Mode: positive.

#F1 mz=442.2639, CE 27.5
strong (>30%): 69.0341 [C4H5O+] 73.0290 [C3H5O2+] 85.0289 [C4H5O2+] 97.0287 [C5H5O2+] 115.0391 [C5H7O3+] 127.0390 [C6H7O3+] 133.0494 [C5H9O4+] 145.0494 [C6H9O4+]
medium (5-30%): 57.0342 [C3H5O+] 61.0292 [C2H5O2+] 81.0340 [C5H5O+] 93.0701 109.0284 [C6H5O2+] 163.0600 [C6H11O5+] 165.0909 223.0598 [C11H11O5+] 241.0707 [C11H13O6+] 259.0803
Interpretation: [M+NH4]+, C19H36O10, CCCCCCCCOC1OC(COC2OCC(O)C(O)C2O)C(O)C(O)C1O, 2-octoxy-6-[[(2S,3R,4S,5R)-3,4,5-trihydroxyoxan-2-yl]oxymethyl]oxane-3,4,5-triol [level 2] Isomers are not excluded. Compound class: Fatty Acyls.

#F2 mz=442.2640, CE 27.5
strong (>30%): 69.0342 [C4H5O+] 73.0291 [C3H5O2+] 85.0289 [C4H5O2+] 97.0287 [C5H5O2+] 115.0391 [C5H7O3+] 127.0390 [C6H7O3+] 145.0494 [C6H9O4+]
medium (5-30%): 57.0342 [C3H5O+] 59.0499 61.0292 [C2H5O2+] 81.0340 [C5H5O+] 81.0704 91.0393 [C3H7O3+] 93.0703 109.0285 [C6H5O2+] 119.0856 133.0493 [C5H9O4+] 163.0601 [C6H11O5+]
Interpretation: 2-octoxy-6-[[(2S,3R,4S,5R)-3,4,5-trihydroxyoxan-2-yl]oxymethyl]oxane-3,4,5-triol, C19H36O10, [M+NH4]+, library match (level 2). SMILES CCCCCCCCOC1OC(COC2OCC(O)C(O)C2O)C(O)C(O)C1O Regioisomers cannot be ruled out by MS2. Belongs to Fatty Acyls.

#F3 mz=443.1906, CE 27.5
strong (>30%): 69.0342 [C4H5O+] 85.0289 [C4H5O2+] 93.0703 [C7H9+] 97.0287 [C5H5O2+] 119.0856 [C9H11+] 121.1012 [C9H13+] 149.0959 [C10H13O+]
medium (5-30%): 57.0343 [C3H5O+] 79.0548 [C6H7+] 81.0704 [C6H9+] 91.0546 [C7H7+] 95.0859 [C7H11+] 105.0701 [C8H9+] 107.0856 [C8H11+] 115.0390 [C5H7O3+] 165.0909 [C10H13O2+] 167.1062 [C10H15O2+] 281.1374
Interpretation: The ion is C21H31O10+.

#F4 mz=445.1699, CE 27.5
strong (>30%): 197.1169 [C11H17O3+]
medium (5-30%): 69.0341 [C4H5O+] 81.0340 [C5H5O+] 85.0289 [C4H5O2+] 86.0969 93.0702 [C7H9+] 97.0288 [C5H5O2+] 105.0700 [C8H9+] 107.0857 [C8H11+] 109.0286 [C6H5O2+] 119.0857 [C9H11+] 121.1013 [C9H13+] 127.0390 [C6H7O3+] 133.1010 [C10H13+] 137.0960 [C9H13O+] 151.1115 [C10H15O+] 167.1065 [C10H15O2+] 179.1063 [C11H15O2+]
Interpretation: Ion C20H29O11+, likely [M+H]+ of C20H28O11; structure open.
Structure candidates for C20H28O11 [M+H]+, most likely first: CC1(C)CC(OC2OC(COC(=O)CC(=O)O)C(O)C(O)C2O)CC2(C)OC(=O)C=C12 (in silico), p=0.11; something else, p=0.89

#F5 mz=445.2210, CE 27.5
strong (>30%): 69.0342 [C4H5O+] 79.0548 [C6H7+] 91.0546 [C7H7+] 93.0703 [C7H9+] 97.0287 [C5H5O2+] 119.0856 [C9H11+] 121.1012 [C9H13+]
medium (5-30%): 81.0704 [C6H9+] 85.0289 [C4H5O2+] 95.0495 [C6H7O+] 95.0859 [C7H11+] 105.0702 [C8H9+] 107.0857 [C8H11+] 117.0701 [C9H9+] 131.0854 [C10H11+] 147.0802 [C10H11O+] 149.0960 [C10H13O+] 165.0908 [C10H13O2+]
Interpretation: Ion formula probably C25H33O7+.

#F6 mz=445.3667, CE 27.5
strong (>30%): 165.0908 [C10H13O2+]
medium (5-30%): 55.0550 [C4H7+] 57.0706 [C4H9+] 69.0706 [C5H9+] 81.0704 [C6H9+] 83.0860 [C6H11+] 95.0859 [C7H11+] 97.1016 [C7H13+] 109.1014 [C8H13+] 137.0959 [C9H13O+] 149.0959 [C10H13O+] 163.1115 [C11H15O+] 177.0910 [C11H13O2+] 205.1220 [C13H17O2+] 427.3559 [C29H47O2+] 428.3645 430.1741 445.3664 [precursor]
Interpretation: The ion is C29H49O3+. Class: Prenol lipids.

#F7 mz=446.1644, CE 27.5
strong (>30%): 85.0289 [C4H5O2+] 97.0288 [C5H5O2+] 103.0392 [C4H7O3+] 127.0390 [C6H7O3+] 140.0704 [C7H10NO2+] 145.0494 [C6H9O4+] 152.0704 [C8H10NO2+] 178.0862 [C10H12NO2+] 182.0809 [C9H12NO3+] 206.0809 [C11H12NO3+] 248.0912 [C13H14NO4+] 266.1019 [C13H16NO5+]
medium (5-30%): 69.0342 [C4H5O+] 81.0340 [C5H5O+] 99.0443 [C5H7O2+] 109.0286 [C6H5O2+] 164.0701 [C9H10NO2+] 236.0909
Interpretation: The ion is C19H28NO11+.

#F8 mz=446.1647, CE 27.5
strong (>30%): 85.0289 [C4H5O2+] 97.0288 [C5H5O2+] 103.0393 [C4H7O3+] 127.0390 [C6H7O3+] 140.0704 [C7H10NO2+] 145.0495 [C6H9O4+] 149.0231 [C8H5O3+] 152.0704 [C8H10NO2+] 178.0858 [C10H12NO2+] 182.0809 [C9H12NO3+] 206.0809 [C11H12NO3+] 248.0915 [C13H14NO4+] 266.1016 [C13H16NO5+]
medium (5-30%): 81.0340 [C5H5O+] 86.0969 [C5H12N+] 99.0444 [C5H7O2+] 109.0284 [C6H5O2+] 163.0388 [C9H7O3+]
Interpretation: The ion is C19H28NO11+.

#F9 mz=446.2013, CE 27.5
strong (>30%): 93.0703 [C7H9+] 121.1012 [C9H13+] 282.1329 [C14H20NO5+]
medium (5-30%): 79.0548 [C6H7+] 88.0397 [C3H6NO2+] 91.0543 [C7H7+] 105.0701 [C8H9+] 107.0857 [C8H11+] 134.0445 [C4H8NO4+] 149.0962 [C10H13O+] 236.1274 [C13H18NO3+] 264.1225 [C14H18NO4+]
weak (<5%): 67.0548 [C5H7+] 69.0340 [C4H5O+] 81.0703 [C6H9+] 85.0289 [C4H5O2+] 86.0969 [C5H12N+] 131.0854
Interpretation: The ion is C20H32NO10+.

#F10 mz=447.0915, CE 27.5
strong (>30%): 343.0442 [C17H11O8+] 393.0597 [C21H13O8+] 447.0914 [precursor]
medium (5-30%): 153.0180 [C7H5O4+] 297.0387 [C16H9O6+] 313.0337 [C16H9O7+] 314.0412 329.0289 [C16H9O8+] 341.0649 [C18H13O7+] 351.0494 [C19H11O7+] 369.0597 [C19H13O8+] 411.0701 [C21H15O9+]
weak (<5%): 203.0333 [C11H7O4+] 285.0392 [C15H9O6+] 286.0468 301.0339 [C15H9O7+] 347.0547 [C20H11O6+] 385.0546 [C19H13O9+]
Interpretation: Ion C21H19O11+, likely [M+H]+ of C21H18O11; structure open.

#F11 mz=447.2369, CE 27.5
strong (>30%): 69.0341 [C4H5O+] 93.0703 [C7H9+] 97.0288 [C5H5O2+] 119.0856 [C9H11+] 121.1012 [C9H13+]
medium (5-30%): 79.0548 [C6H7+] 81.0704 [C6H9+] 91.0544 [C7H7+] 95.0860 [C7H11+] 105.0701 [C8H9+] 107.0856 [C8H11+] 131.0854 [C10H11+] 133.1014 [C10H13+] 145.1010 [C11H13+] 149.0960 [C10H13O+] 159.1170 [C12H15+] 269.1897 [C19H25O+] 287.1997
Interpretation: The ion is C25H35O7+.

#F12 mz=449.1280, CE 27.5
strong (>30%): 125.0233 [C6H5O3+] 143.0337 [C6H7O4+]
medium (5-30%): 81.0340 [C5H5O+] 85.0289 [C4H5O2+] 97.0287 [C5H5O2+] 99.0443 [C5H7O2+] 103.0392 [C4H7O3+] 109.0287 [C6H5O2+] 127.0389 [C6H7O3+] 145.0493 [C6H9O4+] 287.0547
weak (<5%): 69.0342 [C4H5O+] 163.0598 [C6H11O5+]
Interpretation: Level 3: related to the [M+H]+ ion of Licoagroside B, Cc1occc(=O)c1OC1OC(COC(=O)CC(C)(O)CC(=O)O)C(O)C(O)C1O, with +O (+15.9949 Da). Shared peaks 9, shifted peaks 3. Formula C18H24O13, [M+H]+. The scaffold is a hypothesis. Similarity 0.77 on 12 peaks.

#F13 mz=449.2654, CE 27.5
strong (>30%): 81.0704 [C6H9+] 112.9999 [CH6O4P+] 337.2729 [C21H37O3+]
medium (5-30%): 55.0550 [C4H7+] 57.0343 [C3H5O+] 67.0549 [C5H7+] 69.0706 [C5H9+] 79.0548 [C6H7+] 83.0861 [C6H11+] 91.0546 [C7H7+] 93.0702 [C7H9+] 95.0859 [C7H11+] 107.0856 [C8H11+] 109.1013 [C8H13+] 169.0258 [C4H10O5P+] 263.2368 [C18H31O+] 303.0494
weak (<5%): 121.1011 [C9H13+]
Interpretation: Ion C22H42O7P+, likely [M+H]+ of C22H41O7P; structure open. Class: Glycerophospholipids.
Structure candidates for C22H41O7P [M+H]+, most likely first: CCCCCC=CCC=CCCCCCCCC(=O)OCC(O)COP(=O)(O)OC, p=0.44; CCCCCC=CCC=CCCCCCCCC(=O)OC(CO)COP(=O)(O)OC (in silico), p=0.05; something else, p=0.51

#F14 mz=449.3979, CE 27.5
strong (>30%): 431.3878 [C29H51O2+] 449.3983 [precursor]
medium (5-30%): 55.0550 [C4H7+] 57.0706 [C4H9+] 69.0706 [C5H9+] 71.0862 [C5H11+] 81.0704 [C6H9+] 83.0861 [C6H11+] 95.0858 [C7H11+] 97.1015 [C7H13+] 109.1014 [C8H13+] 119.0857 [C9H11+] 123.0443 [C7H7O2+] 137.0960 [C9H13O+] 139.0752 [C8H11O2+] 151.1112 [C10H15O+] 165.1272 [C11H17O+] 403.3923 [C28H51O+]
Interpretation: The ion is C29H53O3+.

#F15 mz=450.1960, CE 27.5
strong (>30%): 109.1014 [C8H13+] 137.0959 [C9H13O+] 239.1274 [C13H19O4+] 257.1380 [C13H21O5+]
medium (5-30%): 67.0549 [C5H7+] 81.0705 [C6H9+] 85.0289 [C4H5O2+] 165.0909 [C10H13O2+] 304.0525 318.0685
weak (<5%): 57.0342 71.0498 95.0859 [C7H11+] 141.0179 155.1064 240.1323 303.0473 317.0653
Interpretation: Ion C19H32NO11+, likely [M+NH4]+ of C19H28O11; structure open.

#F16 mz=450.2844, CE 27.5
strong (>30%): 67.0549 [C5H7+] 81.0704 [C6H9+] 84.0449 95.0860 [C7H11+] 147.0439 [C9H7O2+] 251.2003 [C16H27O2+]
medium (5-30%): 91.0547 [C7H7+] 93.0703 [C7H9+] 109.1014 [C8H13+] 119.0492 [C8H7O+] 123.1167 [C9H15+] 130.0498 133.1010 [C10H13+] 149.0237 [C8H5O3+] 165.0544 [C9H9O3+] 215.1790 [C16H23+] 233.1895 [C16H25O+] 304.0515
Interpretation: The ion is C25H40NO6+.

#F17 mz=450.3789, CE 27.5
strong (>30%): 57.0706 [C4H9+] 59.0499 [C3H7O+] 71.0862 [C5H11+] 85.1016 [C6H13+]
medium (5-30%): 87.0445 [C4H7O2+] 99.1172 [C7H15+] 117.0910 [C6H13O2+] 155.1789 [C11H23+] 213.2202 271.2623 405.3541
weak (<5%): 51.8951 83.0860 97.1015 101.0964 113.1328 [C8H17+] 153.9728
Interpretation: Ion C24H52NO6+, likely [M+NH4]+ of C24H48O6; structure open. Class: Organooxygen compounds.

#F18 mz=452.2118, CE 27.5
strong (>30%): 93.0703 [C7H9+] 121.1012 [C9H13+] 149.0959 [C10H13O+]
medium (5-30%): 69.0342 [C4H5O+] 79.0548 [C6H7+] 84.0813 85.0289 [C4H5O2+] 91.0546 [C7H7+] 95.0495 [C6H7O+] 105.0701 [C8H9+] 107.0858 [C8H11+] 123.0679 131.0855 [C10H11+] 167.1064 [C10H15O2+] 191.0336 [C10H7O4+] 223.1320 241.1431 [C13H21O4+] 285.0756
Interpretation: The ion is C19H34NO11+.

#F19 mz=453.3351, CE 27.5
strong (>30%): 81.0704 [C6H9+] 93.0703 [C7H9+] 95.0859 [C7H11+] 105.0701 [C8H9+] 107.0857 [C8H11+] 119.0856 [C9H11+] 121.1012 [C9H13+] 131.0853 [C10H11+] 133.1011 [C10H13+] 145.1009 [C11H13+] 159.1165 [C12H15+] 189.1633 [C14H21+] 191.1791 [C14H23+] 199.1479 [C15H19+] 201.1635 [C15H21+] 245.1532 [C16H21O2+] 435.3258 [C30H43O2+] 453.3364 [precursor]
Interpretation: The ion is C30H45O3+. Class: Prenol lipids.

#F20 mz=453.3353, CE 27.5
strong (>30%): 81.0704 [C6H9+] 93.0702 [C7H9+] 95.0859 [C7H11+] 105.0701 [C8H9+] 107.0857 [C8H11+] 119.0856 [C9H11+] 121.1012 [C9H13+] 131.0854 [C10H11+] 133.1010 [C10H13+] 145.1010 [C11H13+] 159.1166 [C12H15+] 189.1633 [C14H21+] 191.1791 [C14H23+] 199.1478 [C15H19+] 201.1633 [C15H21+] 245.1531 [C16H21O2+] 435.3243 453.3357 [precursor]
Interpretation: The ion is C30H45O3+. Class: Prenol lipids.

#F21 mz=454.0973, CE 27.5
strong (>30%): 100.1124 178.0496 [C9H8NO3+] 206.0445 [C10H8NO4+] 227.1750
medium (5-30%): 85.0289 [C4H5O2+] 132.0443 [C8H6NO+] 137.0594 [C8H9O2+] 209.1646 228.1784
weak (<5%): 55.0550 [C4H7+] 69.0342 [C4H5O+] 70.0658 [C4H8N+] 81.0341 [C5H5O+] 84.0813 [C5H10N+] 101.1156 127.0389 [C6H7O3+] 167.0701 [C9H11O3+] 454.0942 [precursor]
Interpretation: The ion is C19H20NO12+.

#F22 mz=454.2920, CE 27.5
strong (>30%): 313.2730 [C19H37O3+]
medium (5-30%): 57.0707 [C4H9+] 62.0608 [C2H8NO+] 71.0862 [C5H11+] 81.0704 [C6H9+] 85.1017 [C6H13+] 95.0859 [C7H11+] 155.0101 [C3H8O5P+] 282.2786 [C18H36NO+] 393.2396 [C19H38O6P+] 436.2801
weak (<5%): 67.0549 69.0705 83.0860 [C6H11+] 98.9845 [H4O4P+] 109.1016 314.2761 454.2908 [precursor]
Interpretation: LPE 16:0, C21H44NO7P, [M+H]+; lysophosphatidylethanolamine by its class-specific fragments.

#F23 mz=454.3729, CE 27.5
strong (>30%): 57.0706 [C4H9+] 59.0499 [C3H7O+] 71.0862 [C5H11+] 85.1016 [C6H13+]
medium (5-30%): 89.0602 [C4H9O2+] 127.1480 [C9H19+] 133.0858 [C6H13O3+] 177.1119 [C8H17O4+] 185.1897 [C12H25O+] 195.1223 [C8H19O5+] 243.2313 [C15H31O2+] 253.1641 [C11H25O6+] 437.3459
weak (<5%): 69.0706 101.0966 117.0913 [C6H13O2+] 147.1012 235.1532
Interpretation: Ion C23H52NO7+, likely [M+NH4]+ of C23H48O7; structure open. Class: Organooxygen compounds.
Structure candidates for C23H48O7 [M+NH4]+, most likely first: CCCCCCCCCOCC(C)OCC(C)OCCOCCOCCOCCO (in silico), p=0.17; CCCCCCCCCCCOCCOCCOCCOCCOCCOCCO, p=0.03; something else, p=0.80

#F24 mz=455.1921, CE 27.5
strong (>30%): 107.0858 [C8H11+] 121.1013 [C9H13+] 151.0752 [C9H11O2+] 177.1636 [C13H21+] 189.1271 [C13H17O+] 191.1427 [C13H19O+] 207.1377 [C13H19O2+] 213.1850 [C13H25O2+]
medium (5-30%): 69.0342 [C4H5O+] 85.0289 [C4H5O2+] 95.0859 [C7H11+] 99.0807 [C6H11O+] 119.0855 [C9H11+] 127.0389 [C6H7O3+] 131.0852 [C10H11+] 135.0803 [C9H11O+] 147.0802 [C10H11O+] 211.1689 [C13H23O2+]
Interpretation: The ion is C22H31O10+.

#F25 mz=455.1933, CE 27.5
strong (>30%): 107.0857 [C8H11+] 121.1012 [C9H13+] 177.1636 [C13H21+] 213.1846 [C13H25O2+]
medium (5-30%): 55.0550 [C4H7+] 69.0705 [C5H9+] 81.0704 [C6H9+] 83.0860 [C6H11+] 93.0703 [C7H9+] 95.0859 [C7H11+] 99.0807 [C6H11O+] 109.1014 [C8H13+] 111.0805 [C7H11O+] 125.0962 [C8H13O+] 135.1166 [C10H15+] 137.1323 [C10H17+] 164.0705 195.1742 [C13H23O+]
Interpretation: The ion is C19H35O10S+.

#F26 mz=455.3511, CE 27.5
strong (>30%): 189.1635 [C14H21+] 207.1741 [C14H23O+] 229.1584 [C16H21O+] 455.3514 [precursor]
medium (5-30%): 81.0704 [C6H9+] 93.0703 [C7H9+] 95.0860 [C7H11+] 107.0858 [C8H11+] 119.0855 [C9H11+] 133.1011 [C10H13+] 135.1167 [C10H15+] 145.1010 [C11H13+] 147.1166 [C11H15+] 187.1113 [C13H15O+] 215.1426 [C15H19O+] 233.1532 [C15H21O2+] 247.1690 [C16H23O2+] 437.3409 [C30H45O2+]
Interpretation: The ion is C30H47O3+. Class: Prenol lipids.

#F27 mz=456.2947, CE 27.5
strong (>30%): 114.0551 132.0654 160.0603 [C6H10NO4+] 178.0708 [C6H12NO5+] 196.0813 [C6H14NO6+] 438.2842 [C24H40NO6+] 456.2955 [precursor]
medium (5-30%): 60.0451 67.0549 [C5H7+] 68.0502 72.0451 74.0243 79.0549 [C6H7+] 81.0704 [C6H9+] 93.0703 [C7H9+] 96.0448 98.0604 150.0760 [C5H12NO4+]
Interpretation: The ion is C24H42NO7+.

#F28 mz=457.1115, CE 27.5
strong (>30%): 81.0340 [C5H5O+] 127.0389 243.0875 359.1346 [C17H19N4O5+] 439.1005 [C17H20N4O8P+] 457.1107 [precursor]
medium (5-30%): 69.0342 [C4H5O+] 70.0658 [C4H8N+] 71.0498 [C4H7O+] 85.0290 98.9845 [H4O4P+] 99.0444 [C5H7O2+] 109.0286 109.0650 117.0548 [C5H9O3+] 172.0867 [C10H10N3+] 191.1428 216.0767 [C11H10N3O2+]
Interpretation: [M+H]+ of C17H21N4O9P. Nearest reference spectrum flavin mononucleotide, Cc1cc2nc3c(=O)[nH]c(=O)nc-3n(CC(O)C(O)C(O)COP(=O)(O)O)c2cc1C; the fit is partial, so an isomer is as likely. (Nucleosides, nucleotides, and analogues / Flavin nucleotides).

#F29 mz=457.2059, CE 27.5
strong (>30%): 109.0649 [C7H9O+] 135.0803 [C9H11O+] 191.1426 [C13H19O+] 209.1532 [C13H21O2+]
medium (5-30%): 69.0342 [C4H5O+] 81.0704 [C6H9+] 85.0289 [C4H5O2+] 93.0702 [C7H9+] 95.0859 [C7H11+] 105.0702 [C8H9+] 107.0859 [C8H11+] 109.1013 [C8H13+] 121.1011 [C9H13+] 123.0803 [C8H11O+] 127.0391 [C6H7O3+] 131.0854 [C10H11+] 133.1010 [C10H13+] 173.1322 [C13H17+]
Interpretation: Ion C22H33O10+, likely [M+H]+ of C22H32O10; structure open.
Structure candidates for C22H32O10 [M+H]+, most likely first: CC1=CC(=O)CC(C)(C)C1C=CC(C)OC1OC(COC(=O)CC(=O)O)C(O)C(O)C1O (in silico), p=0.08; CC(=O)C=CC1=C(C)CC(OC2OC(COC(=O)CC(=O)O)C(O)C(O)C2O)CC1(C)C (in silico), p=0.04; something else, p=0.88

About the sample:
Study organism: Pithecellobium dulce
Acquired on: Q Exactive
Dataset: Reference metabolome of Pithecellobium dulce, several tissues, redundant spectra removed
